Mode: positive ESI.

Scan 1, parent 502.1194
++++ (over 60%): 153.0182 [C7H5O4+]
+++ (25 to 60%): 297.0611 [C13H13O8+]
++ (5 to 25%): 171.0285 [C7H7O5+],315.0709 [C13H15O9+ loss of C7H9NO5],336.3276,336.3644
+ (up to 5%): 81.0343 [C5H5O+],97.0291 [C5H5O2+],127.0394,130.0002,161.0020,180.8040,287.9032,416.2322
ID: [M+NH4]+ of C20H20O14. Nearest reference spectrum [3,4,5-trihydroxy-6-(3,4,5-trihydroxybenzoyl)oxyoxan-2-yl]methyl 3,4,5-trihydroxybenzoate, O=C(OCC1OC(OC(=O)c2cc(O)c(O)c(O)c2)C(O)C(O)C1O)c1cc(O)c(O)c(O)c1; the fit is partial, so an isomer is as likely. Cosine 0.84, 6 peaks. Eluted at 151 s.

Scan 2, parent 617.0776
++++ (over 60%): 153.0183 [C7H5O4+]
+++ (25 to 60%): 277.0341 [C13H9O7+]
++ (5 to 25%): 303.0134
+ (up to 5%): 85.0289,127.0394
ID: The ion is C27H21O17+. Likely class: Tannins. Eluted at 202 s.

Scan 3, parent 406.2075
++++ (over 60%): 209.1171 [C12H17O3+ loss of C6H15NO6],227.1276 [C12H19O4+ loss of C6H13NO5]
+++ (25 to 60%): 85.0653 [C5H9O+],191.1065 [C12H15O2+]
++ (5 to 25%): 85.0289 [C4H5O2+],131.0856 [C10H11+],149.0961 [C10H13O+],163.1117 [C11H15O+],167.1066 [C10H15O2+]
+ (up to 5%): 71.0498 [C4H7O+],111.0443 [C6H7O2+],127.0390,145.0495 [C6H9O4+],145.1011 [C11H13+]
ID: Level 2: 12:4+3O fatty acyl hexoside | C18H28O9 | [M+NH4]+ | O=C(O)CC1CCC(=O)C1CC=CCCOC1OC(CO)C(O)C(O)C1O No standard was run, so an isomer is possible. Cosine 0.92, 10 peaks. Eluted at 231 s.

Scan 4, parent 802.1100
++++ (over 60%): 277.0341 [C13H9O7+]
+++ (25 to 60%): 303.0132
++ (5 to 25%): 345.0238 [C16H9O9+]
+ (up to 5%): 127.0389,259.0239,321.0239,465.0673
ID: Ion C34H28NO22+, likely [M+NH4]+ of C34H24O22; structure open. Likely class: Tannins. Eluted at 136 s.
Candidates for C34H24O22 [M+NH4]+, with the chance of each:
  Pedunculagin, O=C1OCC2OC(O)C3OC(=O)c4cc(O)c(O)c(O)c4-c4c(cc(O)c(O)c4O)C(=O)OC3C2OC(=O)c2cc(O)c(O)c(O)c2-c2c1cc(O)c(O)c2O 53%
  Casuariin, O=C1OCC(O)C(C2OC(=O)c3cc(O)c(O)c(O)c3-c3c(O)c(O)c(O)c4c3C(=O)OC2C4O)OC(=O)c2cc(O)c(O)c(O)c2-c2c1cc(O)c(O)c2O 8%
  something else 39%

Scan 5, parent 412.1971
++++ (over 60%): 124.1122 [C8H14N+]
+++ (25 to 60%): 286.1648 [C14H24NO5+ loss of C6H6O3],412.1967 [C20H30NO8+ (precursor)]
++ (5 to 25%): 127.0390,142.1227 [C8H16NO+]
+ (up to 5%): 98.0968,268.1537 [C14H22NO4+ loss of C6H8O4]
ID: The ion is C20H30NO8+. Eluted at 116 s.

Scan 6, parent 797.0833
++++ (over 60%): 303.0135
+++ (25 to 60%): 277.0340 [C13H9O7+]
++ (5 to 25%): 69.0342 [C4H5O+],81.0341 [C5H5O+],109.0289 [C6H5O2+],127.0391,333.0247 [C15H9O9+],351.0355 [C15H11O10+],459.0554 [C21H15O12+],477.0659 [C21H17O13+],495.0760
+ (up to 5%): 235.0239,273.0040,319.0081
ID: The ion is C35H25O22+. Likely class: Tannins. Eluted at 233 s.

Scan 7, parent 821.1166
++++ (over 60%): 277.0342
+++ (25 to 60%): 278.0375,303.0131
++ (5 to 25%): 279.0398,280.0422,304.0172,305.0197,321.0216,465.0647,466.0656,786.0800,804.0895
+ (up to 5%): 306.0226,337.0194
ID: Not annotated. Eluted at 205 s.

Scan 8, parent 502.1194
++++ (over 60%): 153.0182 [C7H5O4+]
+++ (25 to 60%): 297.0605 [C13H13O8+]
++ (5 to 25%): 127.0391,171.0288 [C7H7O5+],315.0709 [C13H15O9+ loss of C7H9NO5]
+ (up to 5%): 97.0288 [C5H5O2+],109.0287 [C6H5O2+],145.0496 [C6H9O4+]
ID: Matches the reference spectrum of [3,4,5-trihydroxy-6-(3,4,5-trihydroxybenzoyl)oxyoxan-2-yl]methyl 3,4,5-trihydroxybenzoate. Formula C20H20O14, ion [M+NH4]+, structure O=C(OCC1OC(OC(=O)c2cc(O)c(O)c(O)c2)C(O)C(O)C1O)c1cc(O)c(O)c(O)c1. No standard was run, so an isomer is possible. Eluted at 206 s.

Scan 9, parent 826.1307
++++ (over 60%): 221.0079,477.0297 [C20H13O14+]
+++ (25 to 60%): 303.0127,365.0497 [C16H13O10+],639.0821 [C26H23O19+ loss of C7H9NO5]
++ (5 to 25%): 81.0340 [C5H5O+],97.0288 [C5H5O2+],109.0286 [C6H5O2+],127.0389,193.0133 [C9H5O5+],336.3980,459.0190 [C20H11O13+],621.0724 [C26H21O18+],745.7281
ID: Ion C33H32NO24+, likely [M+NH4]+ of C33H28O24; structure open. Likely class: Tannins. Eluted at 215 s.
Candidates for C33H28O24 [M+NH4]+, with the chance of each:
  O=C(OC1OC(CO)C2OC(=O)C34CC(=O)C(O)(OC35C(=O)OC3C(O)COC35O)C3(O)Oc5c(O)c(O)cc(c5C34)C(=O)OC1C2O)c1cc(O)c(O)c(O)c1 12%
  something else 88%

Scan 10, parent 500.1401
++++ (over 60%): 137.0234 [C7H5O3+],155.0339 [C7H7O4+],167.0339 [C8H7O4+]
++ (5 to 25%): 139.0389 [C7H7O3+]
+ (up to 5%): 85.0290,111.0444 [C6H7O2+]
ID: Ion C21H26NO13+, likely [M+NH4]+ of C21H22O13; structure open. Eluted at 232 s.
Candidates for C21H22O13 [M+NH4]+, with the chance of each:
  O=C(O)Cc1c(O)cc(OC2OC(CO)C(O)C(O)C2O)cc1OC(=O)c1ccc(O)c(O)c1 15%
  O=C(O)Cc1c(O)cc(O)cc1OC1OC(COC(=O)c2ccc(O)c(O)c2)C(O)C(O)C1O (in silico) 4%
  something else 81%

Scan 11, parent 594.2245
++++ (over 60%): 145.0496 [C6H9O4+],163.0601 [C6H11O5+]
+++ (25 to 60%): 85.0290 [C4H5O2+],90.0555,127.0392
++ (5 to 25%): 91.0395 [C3H7O3+],97.0289 [C5H5O2+],325.1136 [C12H21O10+]
+ (up to 5%): 61.0291,73.0293,103.0394,271.0806
ID: The ion is C21H40NO18+. Likely class: Organooxygen compounds. Eluted at 110 s.

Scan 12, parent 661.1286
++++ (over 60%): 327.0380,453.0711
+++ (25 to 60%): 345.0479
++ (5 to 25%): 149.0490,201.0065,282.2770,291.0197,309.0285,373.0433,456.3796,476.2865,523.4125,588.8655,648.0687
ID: Unknown. Eluted at 120 s.

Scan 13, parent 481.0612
++++ (over 60%): 481.0613 [C20H17O14+ (precursor)]
+++ (25 to 60%): 109.0287 [C6H5O2+],337.0189 [C14H9O10+ loss of C6H8O4]
++ (5 to 25%): 81.0341 [C5H5O+],127.0389,235.0239 [C11H7O6+],245.0072,273.0027,277.0345 [C13H9O7+],303.0133,319.0088,420.0170,438.0271,463.0515 [C20H15O13+ loss of H2O]
ID: The ion is C20H17O14+. Likely class: Tannins. Eluted at 222 s.

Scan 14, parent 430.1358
++++ (over 60%): 136.0618 [C5H6N5+]
++ (5 to 25%): 163.0389 [C9H7O3+],430.1350 [C19H20N5O7+ (precursor)]
+ (up to 5%): 268.1039,295.0807
ID: Ion C19H20N5O7+, likely [M+H]+ of C19H19N5O7; structure open. Eluted at 217 s.
Candidates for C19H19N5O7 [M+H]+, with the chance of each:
  Nc1ncnc2c1ncn2C1OC(COC(=O)C=Cc2ccc(O)c(O)c2)C(O)C1O (in silico) 23%
  something else 77%

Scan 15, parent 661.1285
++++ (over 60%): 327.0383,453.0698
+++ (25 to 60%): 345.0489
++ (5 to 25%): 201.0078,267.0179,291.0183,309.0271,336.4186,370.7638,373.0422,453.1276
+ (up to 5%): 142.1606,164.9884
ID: Not annotated. Eluted at 125 s.

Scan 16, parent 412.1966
++++ (over 60%): 124.1122 [C8H14N+]
+++ (25 to 60%): 286.1648 [C14H24NO5+ loss of C6H6O3],412.1970 [C20H30NO8+ (precursor)]
++ (5 to 25%): 127.0391,142.1227 [C8H16NO+],268.1541 [C14H22NO4+ loss of C6H8O4]
+ (up to 5%): 98.0968
ID: The ion is C20H30NO8+. Eluted at 183 s.

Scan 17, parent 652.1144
++++ (over 60%): 277.0341 [C13H9O7+]
++ (5 to 25%): 127.0391,303.0134,465.0664 [C20H17O13+ loss of C7H9NO5]
+ (up to 5%): 69.0342,85.0289 [C4H5O2+],321.0243 [C14H9O9+],363.0342 [C16H11O10+]
ID: Putatively Corilagin (C27H22O18, [M+NH4]+): Oc1cc(C(=O)OC2OC3COC(=O)c4cc(O)c(O)c(O)c4-c4c(cc(O)c(O)c4O)C(=O)OC(C3O)C2O)cc(O)c1O Stereochemistry is not determined. Belongs to Phenylpropanoids and polyketides > Tannins. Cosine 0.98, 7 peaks. Eluted at 230 s.

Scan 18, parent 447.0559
++++ (over 60%): 277.0342 [C13H9O7+ loss of C7H6O5]
++ (5 to 25%): 127.0392,259.0250 [C13H7O6+ loss of C7H8O6],303.0135
+ (up to 5%): 109.0291 [C6H5O2+],275.0193,276.0277,447.0571 [C20H15O12+ (precursor)]
ID: The ion is C20H15O12+. Likely class: Tannins. Eluted at 183 s.

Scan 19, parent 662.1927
++++ (over 60%): 155.0338 [C7H7O4+],167.0338 [C8H7O4+]
+++ (25 to 60%): 137.0233 [C7H5O3+]
++ (5 to 25%): 139.0390 [C7H7O3+]
+ (up to 5%): 111.0444 [C6H7O2+]
ID: Ion C27H36NO18+, likely [M+NH4]+ of C27H32O18; structure open. Eluted at 221 s.

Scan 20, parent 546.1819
++++ (over 60%): 153.0182 [C7H5O4+]
+++ (25 to 60%): 137.0598 [C8H9O2+],171.0286 [C7H7O5+],179.0702 [C10H11O3+],297.0608 [C13H13O8+],315.0711 [C13H15O9+]
++ (5 to 25%): 127.0392,147.0444 [C9H7O2+],197.0807 [C10H13O4+]
+ (up to 5%): 90.9709,97.0289,145.0499,301.2668,343.9131
ID: Ion C23H32NO14+, likely [M+NH4]+ of C23H28O14; structure open. Eluted at 179 s.
Candidates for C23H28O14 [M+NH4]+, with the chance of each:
  Debenzoylgalloylpaeoniflorin, CC12CC3(O)OC(O1)C1(CO)C3CC21OC1OC(COC(=O)c2cc(O)c(O)c(O)c2)C(O)C(O)C1O 19%
  COc1cc(C(O)C(CO)OC2OC(COC(=O)c3cc(O)c(O)c(O)c3)C(O)C(O)C2O)ccc1O 13%
  COc1ccc(C(O)C(O)CO)cc1OC1OC(COC(=O)c2cc(O)c(O)c(O)c2)C(O)C(O)C1O 6%
  CC12CC(O)C3CC1(OC1OC(COC(=O)c4cc(O)c(O)c(O)c4)C(O)C(O)C1O)C3(CO)C(=O)O2 5%
  COc1cc(C(O)C(O)CO)ccc1OC1OC(COC(=O)c2cc(O)c(O)c(O)c2)C(O)C(O)C1O (in silico) 4%
  something else 53%

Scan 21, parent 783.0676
++++ (over 60%): 277.0342 [C13H9O7+],303.0134
++ (5 to 25%): 69.0343 [C4H5O+],81.0341 [C5H5O+],109.0287,127.0390,319.0085,337.0185,445.0402 [C20H13O12+],463.0511 [C20H15O13+],481.0613
+ (up to 5%): 235.0226,259.0238 [C13H7O6+],273.0033
ID: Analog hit: Pedunculagin | O=CC1OC(=O)c2cc(O)c(O)c(O)c2-c2c(cc(O)c(O)c2O)C(=O)OC1C1OC(=O)c2cc(O)c(O)c(O)c2-c2c(cc(O)c(O)c2O)C(=O)OCC1O | [M+H]+ | delta -2.0157 | -H2. So [M+H]+ of C34H22O22. Suggests two fewer hydrogens (one more ring or double bond). The scaffold is a hypothesis. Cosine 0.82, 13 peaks. Eluted at 218 s.

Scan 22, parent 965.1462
++++ (over 60%): 277.0341 [C13H9O7+]
+++ (25 to 60%): 303.0132
++ (5 to 25%): 69.0342 [C4H5O+],81.0340 [C5H5O+],129.0549 [C6H9O3+],147.0654 [C6H11O4+],165.0757 [C6H13O5+],319.0089,445.0392 [C20H13O12+],463.0509 [C20H15O13+]
+ (up to 5%): 99.0446 [C5H7O2+],109.0287 [C6H5O2+],127.0390,183.0863 [C6H15O6+]
ID: The ion is C40H37O28+. Likely class: Tannins. Eluted at 210 s.

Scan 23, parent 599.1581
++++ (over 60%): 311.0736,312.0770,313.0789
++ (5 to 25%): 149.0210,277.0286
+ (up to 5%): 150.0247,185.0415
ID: No annotation. Eluted at 144 s.

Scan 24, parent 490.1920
++++ (over 60%): 202.1074 [C9H16NO4+]
+++ (25 to 60%): 184.0969 [C9H14NO3+],328.1387 [C15H22NO7+ loss of C6H10O5]
++ (5 to 25%): 90.0554 [C3H8NO2+],109.0288 [C6H5O2+],116.0345 [C4H6NO3+],127.0392,216.0866 [C9H14NO5+],220.1179 [C9H18NO5+],230.1019 [C10H16NO5+],234.0968 [C9H16NO6+],262.1284 [C11H20NO6+],310.1279 [C15H20NO6+ loss of C6H12O6],346.1499 [C15H24NO8+ loss of C6H8O4]
ID: The ion is C21H32NO12+. Eluted at 230 s.

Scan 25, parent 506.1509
++++ (over 60%): 139.0389 [C7H7O3+]
+++ (25 to 60%): 83.0497 [C5H7O+],127.0390,157.0494 [C7H9O4+],301.0910 [C13H17O8+],319.1020 [C13H19O9+ loss of C7H9NO5]
++ (5 to 25%): 85.0289 [C4H5O2+],97.0289 [C5H5O2+],109.0286 [C6H5O2+],111.0443 [C6H7O2+],121.0289 [C7H5O2+],255.0863 [C12H15O6+],283.0809 [C13H15O7+],336.3710
ID: The ion is C20H28NO14+. Eluted at 142 s.

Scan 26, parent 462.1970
++++ (over 60%): 300.1440 [C14H22NO6+ loss of C6H10O5]
+++ (25 to 60%): 264.1229 [C14H18NO4+ loss of C6H14O7],282.1335 [C14H20NO5+ loss of C6H12O6]
++ (5 to 25%): 85.0290 [C4H5O2+],124.1122 [C8H14N+],152.1070 [C9H14NO+]
+ (up to 5%): 127.0391,145.0495,164.1069,182.1174,222.0762,240.1230 [C12H18NO4+]
ID: The ion is C20H32NO11+. Eluted at 209 s.

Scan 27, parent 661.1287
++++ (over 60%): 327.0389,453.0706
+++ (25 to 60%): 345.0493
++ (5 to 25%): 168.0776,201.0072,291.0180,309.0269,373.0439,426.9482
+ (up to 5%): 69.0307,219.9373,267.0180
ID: Unknown. Eluted at 119 s.

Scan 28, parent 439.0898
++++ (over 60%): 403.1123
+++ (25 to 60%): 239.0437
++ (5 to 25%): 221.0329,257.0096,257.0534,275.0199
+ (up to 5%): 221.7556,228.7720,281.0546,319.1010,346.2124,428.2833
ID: Unassigned. Eluted at 114 s.

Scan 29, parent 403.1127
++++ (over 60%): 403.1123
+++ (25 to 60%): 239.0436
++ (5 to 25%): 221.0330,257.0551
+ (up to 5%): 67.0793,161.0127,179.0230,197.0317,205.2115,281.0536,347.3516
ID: No annotation. Eluted at 113 s.

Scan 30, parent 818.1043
++++ (over 60%): 277.0342 [C13H9O7+]
++ (5 to 25%): 303.0135,337.0189 [C14H9O10+],463.0508 [C20H15O13+]
+ (up to 5%): 69.0342,81.0341 [C5H5O+],109.0287,127.0391,319.0086,321.0244,445.0393,481.0612 [C20H17O14+]
ID: Ion C34H28NO23+, likely [M+NH4]+ of C34H24O23; structure open. Likely class: Tannins. Eluted at 221 s.

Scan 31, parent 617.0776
++++ (over 60%): 153.0182 [C7H5O4+],277.0347 [C13H9O7+]
+++ (25 to 60%): 303.0133
++ (5 to 25%): 127.0394,186.8367,353.0102,437.0471
+ (up to 5%): 75.0013,307.1946,378.3802
ID: The ion is C27H21O17+. Likely class: Tannins. Eluted at 138 s.

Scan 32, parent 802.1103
++++ (over 60%): 277.0343 [C13H9O7+]
+++ (25 to 60%): 303.0133
++ (5 to 25%): 345.0239 [C16H9O9+]
+ (up to 5%): 109.0295,115.9694,124.9032,163.8788,246.1950,429.8841,448.4132,463.3081,574.6270
ID: Ion C34H28NO22+, likely [M+NH4]+ of C34H24O22; structure open. Likely class: Tannins. Eluted at 161 s.
Candidates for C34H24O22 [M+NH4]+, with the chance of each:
  Pedunculagin, O=C1OCC2OC(O)C3OC(=O)c4cc(O)c(O)c(O)c4-c4c(cc(O)c(O)c4O)C(=O)OC3C2OC(=O)c2cc(O)c(O)c(O)c2-c2c1cc(O)c(O)c2O 53%
  Casuariin, O=C1OCC(O)C(C2OC(=O)c3cc(O)c(O)c(O)c3-c3c(O)c(O)c(O)c4c3C(=O)OC2C4O)OC(=O)c2cc(O)c(O)c(O)c2-c2c1cc(O)c(O)c2O 8%
  something else 39%

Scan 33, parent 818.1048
++++ (over 60%): 277.0341 [C13H9O7+]
++ (5 to 25%): 81.0341 [C5H5O+],303.0136,337.0191 [C14H9O10+],463.0505 [C20H15O13+]
+ (up to 5%): 69.0342,109.0288,127.0391,181.1936,319.0066,321.0234,445.0380,481.0565,782.0558
ID: Ion C34H28NO23+, likely [M+NH4]+ of C34H24O23; structure open. Likely class: Tannins. Eluted at 173 s.

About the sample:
Organism: Punica granatum
Mass spectrometer: Orbitrap Fusion
Sample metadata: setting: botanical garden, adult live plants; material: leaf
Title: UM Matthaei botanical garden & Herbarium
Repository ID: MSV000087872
